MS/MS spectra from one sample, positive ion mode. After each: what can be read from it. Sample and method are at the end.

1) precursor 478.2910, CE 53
339.290 80 C21H39O3+ (C2H6NO4P lost)
121.102 6 C9H13+
107.086 7 C8H11+
98.985 6 H4O4P+
97.102 11 C7H13+
95.086 15 C7H11+
93.070 10 C7H9+
91.951 7
91.055 6 C7H7+
83.086 19 C6H11+
81.070 30 C6H9+
79.054 21 C6H7+
78.017 5
70.013 6
69.070 38 C5H9+
67.055 28 C5H7+
57.900 5
57.070 14 C4H9+
57.034 16 C3H5O+
55.055 100 C4H7+
53.039 6 C4H5+
51.023 5 C4H3+
ID: Ion formula C23H45NO7P+; adduct and structure open. Likely class: Glycerophospholipids. Eluted at 8.0 min.

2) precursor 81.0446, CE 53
81.045 35 precursor
73.880 4
63.990 4
56.916 3
54.034 100 C3H4N+ (HCN lost)
53.998 12
ID: Ion formula C4H5N2+; adduct and structure open. May be an in-source fragment. Eluted at 8.1 min.

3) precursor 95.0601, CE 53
95.061 9 precursor
91.949 4
55.042 4
54.034 100 C3H4N+ (C2H3N lost)
53.998 1
ID: Ion formula C5H7N2+; adduct and structure open. Eluted at 8.1 min.

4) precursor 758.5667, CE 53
758.571 38 precursor
492.135 1
354.285 1
208.050 1
184.074 41 C5H15NO4P+
125.000 59 C2H6O4P+
116.995 2
104.107 7 C5H14NO+
102.045 1
98.984 100 H4O4P+
91.950 1
86.097 91 C5H12N+
81.070 2
71.073 63
70.065 3
67.054 2
60.081 25 C3H10N+
59.073 1
58.066 5 C3H8N+
56.050 12 C3H6N+
ID: [M+H]+ of PC 34:2, C42H80NO8P. Eluted at 8.2 min.

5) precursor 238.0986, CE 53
238.100 21 precursor
220.089 8
207.057 6
189.047 2
179.063 8
165.010 4 C9H6ClO+ (C4H11N lost)
163.031 5 C10H8Cl+ (C3H9NO lost)
154.078 2
153.070 4
152.062 2
152.026 3 C8H7ClN+ (C5H10O lost)
151.031 2 C9H8Cl+ (C4H9NO lost)
150.969 2
149.016 2 C9H6Cl+ (C4H11NO lost)
141.070 2 C11H9+ (C2H8ClNO lost)
141.011 1 C7H6ClO+ (C6H11N lost)
130.078 2
129.070 7 C10H9+ (C3H8ClNO lost)
128.062 10 C10H8+•
125.016 100 C7H6Cl+ chlorobenzyl
116.062 8
115.055 7 C9H7+ (C4H10ClNO lost)
99.000 4 C5H4Cl+ (C8H13NO lost)
90.047 2
89.039 10 C7H5+ (C6H12ClNO lost)
72.937 4
70.958 1
67.055 3 C5H7+ (C8H10ClNO lost)
ID: [M+H]+, C13H16ClNO, CNC1(c2ccccc2Cl)CCCCC1=O, Ketamine [level 2]. (Benzene and substituted derivatives). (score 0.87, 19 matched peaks). Eluted at 8.2 min.

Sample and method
Organism or sample type: Rattus norvegicus
MS platform: Thermo Q Exactive Orbitrap
This injection: material: serum; health: control (group housed); treatment: fluoxetine; dose: 15 mg/kg/day; time: 3 weeks treatment; chromatography: HILIC; SeQuant ZIC-HILIC (150 x 2.1mm,5um)
Project: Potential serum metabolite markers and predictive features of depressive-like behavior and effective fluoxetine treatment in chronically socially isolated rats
